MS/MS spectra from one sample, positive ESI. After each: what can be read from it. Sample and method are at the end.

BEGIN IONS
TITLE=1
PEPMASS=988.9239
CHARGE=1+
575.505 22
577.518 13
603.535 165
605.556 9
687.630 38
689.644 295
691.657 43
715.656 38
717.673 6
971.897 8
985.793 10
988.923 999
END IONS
triacylglycerol; TG 60:2; C63H118O6; [M+NH4]+. tR 693 s.
Assigned peaks: m/z 575.505 C37H67O4+ | m/z 577.518 C37H69O4+ | m/z 603.535 C39H71O4+ | m/z 687.630 C45H83O4+ | m/z 689.644 C45H85O4+ | m/z 691.657 C45H87O4+ | m/z 988.923 C63H122NO6+ precursor

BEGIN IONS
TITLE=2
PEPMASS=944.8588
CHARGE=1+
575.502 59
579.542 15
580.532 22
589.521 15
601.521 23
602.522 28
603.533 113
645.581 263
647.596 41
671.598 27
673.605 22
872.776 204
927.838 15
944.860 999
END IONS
[M+NH4]+ of TG 57:3, C60H110O6 (rule-based lipid annotation). tR 654 s.
Assigned peaks: m/z 575.502 C37H67O4+ | m/z 580.532 C36H70NO4+ | m/z 589.521 C38H69O4+ | m/z 601.521 C39H69O4+ | m/z 603.533 C39H71O4+ | m/z 645.581 C42H77O4+ | m/z 647.596 C42H79O4+ | m/z 671.598 C44H79O4+ | m/z 927.838 C60H111O6+ (loss of NH3) | m/z 944.860 C60H114NO6+ precursor

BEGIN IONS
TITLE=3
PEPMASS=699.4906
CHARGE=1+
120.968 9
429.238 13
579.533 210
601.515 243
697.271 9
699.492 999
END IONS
C37H73NaO8P+; most likely C37H73O8P as [M+Na]+. No structure assigned. tR 684 s.
Assigned peaks: m/z 429.238 C20H39NaO6P+ | m/z 579.533 C35H72NaO4+ | m/z 601.515 C37H70NaO4+ (loss of H3PO4) | m/z 699.492 C37H73NaO8P+ precursor

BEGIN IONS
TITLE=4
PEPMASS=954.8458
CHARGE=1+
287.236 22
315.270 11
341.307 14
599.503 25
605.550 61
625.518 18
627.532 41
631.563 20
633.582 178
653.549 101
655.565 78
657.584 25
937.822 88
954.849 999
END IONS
triacylglycerol; TG 58:5; C61H108O6; [M+NH4]+. Only the total of carbons and double bonds is known. tR 647 s.
Assigned peaks: m/z 287.236 C20H31O+ | m/z 599.503 C39H67O4+ | m/z 605.550 C39H73O4+ | m/z 625.518 C41H69O4+ | m/z 627.532 C41H71O4+ | m/z 631.563 C41H75O4+ | m/z 633.582 C41H77O4+ | m/z 653.549 C43H73O4+ | m/z 655.565 C43H75O4+ | m/z 657.584 C43H77O4+ | m/z 937.822 C61H109O6+ (loss of NH3) | m/z 954.849 C61H112NO6+ precursor

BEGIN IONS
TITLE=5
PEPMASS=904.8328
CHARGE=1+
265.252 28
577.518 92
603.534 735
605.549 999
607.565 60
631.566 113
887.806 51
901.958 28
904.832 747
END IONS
[M+NH4]+ of TG 54:2, C57H106O6 (rule-based lipid annotation). tR 649 s.
Assigned peaks: m/z 577.518 C37H69O4+ | m/z 603.534 C39H71O4+ | m/z 605.549 C39H73O4+ | m/z 607.565 C39H75O4+ | m/z 631.566 C41H75O4+ | m/z 887.806 C57H107O6+ (loss of NH3) | m/z 904.832 C57H110NO6+ precursor

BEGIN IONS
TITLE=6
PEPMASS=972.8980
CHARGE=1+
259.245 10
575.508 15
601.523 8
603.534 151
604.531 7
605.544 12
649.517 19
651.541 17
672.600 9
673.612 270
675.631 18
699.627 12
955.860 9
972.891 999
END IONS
Level 3: TG 59:3 | C62H114O6 | [M+NH4]+. tR 667 s.
Assigned peaks: m/z 603.534 C39H71O4+ | m/z 673.612 C44H81O4+ | m/z 675.631 C44H83O4+ | m/z 699.627 C46H83O4+ | m/z 972.891 C62H118NO6+ precursor

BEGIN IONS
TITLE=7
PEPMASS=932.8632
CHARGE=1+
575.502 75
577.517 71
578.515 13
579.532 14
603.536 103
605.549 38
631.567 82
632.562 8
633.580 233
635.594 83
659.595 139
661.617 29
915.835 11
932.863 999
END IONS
Level 3: TG 56:2 | C59H110O6 | [M+NH4]+. tR 664 s.
Assigned peaks: m/z 575.502 C37H67O4+ | m/z 577.517 C37H69O4+ | m/z 578.515 C36H68NO4+ | m/z 579.532 C37H71O4+ | m/z 603.536 C39H71O4+ | m/z 605.549 C39H73O4+ | m/z 631.567 C41H75O4+ | m/z 633.580 C41H77O4+ | m/z 635.594 C41H79O4+ | m/z 659.595 C43H79O4+ | m/z 915.835 C59H111O6+ (loss of NH3) | m/z 932.863 C59H114NO6+ precursor

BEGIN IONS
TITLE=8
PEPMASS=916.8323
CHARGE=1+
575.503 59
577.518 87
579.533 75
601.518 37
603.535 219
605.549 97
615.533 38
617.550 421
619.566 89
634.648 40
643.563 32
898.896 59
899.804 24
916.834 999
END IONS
[M+NH4]+ of TG 55:3, C58H106O6 (rule-based lipid annotation). tR 646 s.
Assigned peaks: m/z 575.503 C37H67O4+ | m/z 577.518 C37H69O4+ | m/z 579.533 C37H71O4+ | m/z 601.518 C39H69O4+ | m/z 603.535 C39H71O4+ | m/z 605.549 C39H73O4+ | m/z 615.533 C40H71O4+ | m/z 617.550 C40H73O4+ | m/z 619.566 C40H75O4+ | m/z 634.648 C42H84NO2+ | m/z 643.563 C42H75O4+ | m/z 899.804 C58H107O6+ (loss of NH3) | m/z 916.834 C58H110NO6+ precursor

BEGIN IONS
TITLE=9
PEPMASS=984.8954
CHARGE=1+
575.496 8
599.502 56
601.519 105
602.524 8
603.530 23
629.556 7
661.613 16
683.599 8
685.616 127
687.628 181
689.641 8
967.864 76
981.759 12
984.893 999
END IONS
[M+NH4]+ of TG 60:4, C63H114O6 (rule-based lipid annotation). tR 667 s.
Assigned peaks: m/z 599.502 C39H67O4+ | m/z 601.519 C39H69O4+ | m/z 661.613 C43H81O4+ | m/z 683.599 C45H79O4+ | m/z 687.628 C45H83O4+ | m/z 689.641 C45H85O4+ | m/z 967.864 C63H115O6+ (loss of NH3) | m/z 984.893 C63H118NO6+ precursor

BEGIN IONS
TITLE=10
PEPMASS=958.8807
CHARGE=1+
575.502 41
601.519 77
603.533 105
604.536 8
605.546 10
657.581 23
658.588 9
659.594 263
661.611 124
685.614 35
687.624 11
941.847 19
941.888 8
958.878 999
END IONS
Level 3: TG 58:3 | C61H112O6 | [M+NH4]+. Sum composition; the individual chains are not resolved. tR 664 s.
Assigned peaks: m/z 575.502 C37H67O4+ | m/z 601.519 C39H69O4+ | m/z 603.533 C39H71O4+ | m/z 657.581 C43H77O4+ | m/z 659.594 C43H79O4+ | m/z 661.611 C43H81O4+ | m/z 685.614 C45H81O4+ | m/z 958.878 C61H116NO6+ precursor

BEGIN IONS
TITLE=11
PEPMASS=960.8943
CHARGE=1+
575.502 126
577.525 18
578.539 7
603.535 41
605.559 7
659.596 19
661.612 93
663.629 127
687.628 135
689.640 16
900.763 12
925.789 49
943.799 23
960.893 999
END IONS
Level 3: TG 58:2 | C61H114O6 | [M+NH4]+. tR 679 s.
Assigned peaks: m/z 575.502 C37H67O4+ | m/z 603.535 C39H71O4+ | m/z 659.596 C43H79O4+ | m/z 661.612 C43H81O4+ | m/z 663.629 C43H83O4+ | m/z 687.628 C45H83O4+ | m/z 960.893 C61H118NO6+ precursor

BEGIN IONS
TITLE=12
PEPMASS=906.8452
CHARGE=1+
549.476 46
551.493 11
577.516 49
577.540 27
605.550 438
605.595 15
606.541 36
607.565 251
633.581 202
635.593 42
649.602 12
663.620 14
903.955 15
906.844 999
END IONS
triacylglycerol; TG 54:1; C57H108O6; [M+NH4]+. tR 664 s.
Assigned peaks: m/z 549.476 C34H63NO4+• | m/z 605.550 C39H73O4+ | m/z 607.565 C39H75O4+ | m/z 633.581 C41H77O4+ | m/z 906.844 C57H112NO6+ precursor

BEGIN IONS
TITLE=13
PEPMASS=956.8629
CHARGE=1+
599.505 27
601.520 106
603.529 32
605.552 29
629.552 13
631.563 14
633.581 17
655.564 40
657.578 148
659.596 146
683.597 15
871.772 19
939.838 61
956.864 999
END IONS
[M+NH4]+ of TG 58:4, C61H110O6 (rule-based lipid annotation). Only the total of carbons and double bonds is known. tR 654 s.
Assigned peaks: m/z 599.505 C39H67O4+ | m/z 601.520 C39H69O4+ | m/z 605.552 C39H73O4+ | m/z 629.552 C41H73O4+ | m/z 633.581 C41H77O4+ | m/z 655.564 C43H75O4+ | m/z 657.578 C43H77O4+ | m/z 659.596 C43H79O4+ | m/z 683.597 C45H79O4+ | m/z 871.772 C56H103O6+ (loss of C5H11N) | m/z 939.838 C61H111O6+ (loss of NH3) | m/z 956.864 C61H114NO6+ precursor

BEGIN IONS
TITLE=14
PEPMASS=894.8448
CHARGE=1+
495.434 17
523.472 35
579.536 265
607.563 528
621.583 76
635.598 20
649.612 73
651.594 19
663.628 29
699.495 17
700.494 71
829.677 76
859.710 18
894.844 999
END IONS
Lipid: TG 53:0 (C56H108O6, [M+NH4]+). tR 669 s.
Assigned peaks: m/z 523.472 C33H63O4+ | m/z 579.536 C37H71O4+ | m/z 607.563 C39H75O4+ | m/z 621.583 C40H77O4+ | m/z 649.612 C42H81O4+ | m/z 663.628 C43H83O4+ | m/z 894.844 C56H112NO6+ precursor

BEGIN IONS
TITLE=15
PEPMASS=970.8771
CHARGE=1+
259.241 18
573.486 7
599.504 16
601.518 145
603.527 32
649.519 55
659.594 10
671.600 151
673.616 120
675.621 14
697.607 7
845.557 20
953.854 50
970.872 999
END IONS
triacylglycerol; TG 59:4; C62H112O6; [M+NH4]+. tR 654 s.
Assigned peaks: m/z 259.241 C19H31+ | m/z 573.486 C37H65O4+ | m/z 599.504 C39H67O4+ | m/z 601.518 C39H69O4+ | m/z 659.594 C43H79O4+ | m/z 671.600 C44H79O4+ | m/z 673.616 C44H81O4+ | m/z 953.854 C62H113O6+ (loss of NH3) | m/z 970.872 C62H116NO6+ precursor

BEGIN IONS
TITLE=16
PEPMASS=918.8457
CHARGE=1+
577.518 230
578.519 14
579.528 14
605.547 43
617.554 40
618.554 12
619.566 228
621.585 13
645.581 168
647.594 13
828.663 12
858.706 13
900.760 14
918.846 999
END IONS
Level 3: TG 55:2 | C58H108O6 | [M+NH4]+. Sum composition; the individual chains are not resolved. tR 659 s.
Assigned peaks: m/z 577.518 C37H69O4+ | m/z 619.566 C40H75O4+ | m/z 645.581 C42H77O4+ | m/z 918.846 C58H112NO6+ precursor

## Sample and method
Source given for the study: Homo sapiens/Rattus norvegicus
This injection: method: QTOF positive mode
Study: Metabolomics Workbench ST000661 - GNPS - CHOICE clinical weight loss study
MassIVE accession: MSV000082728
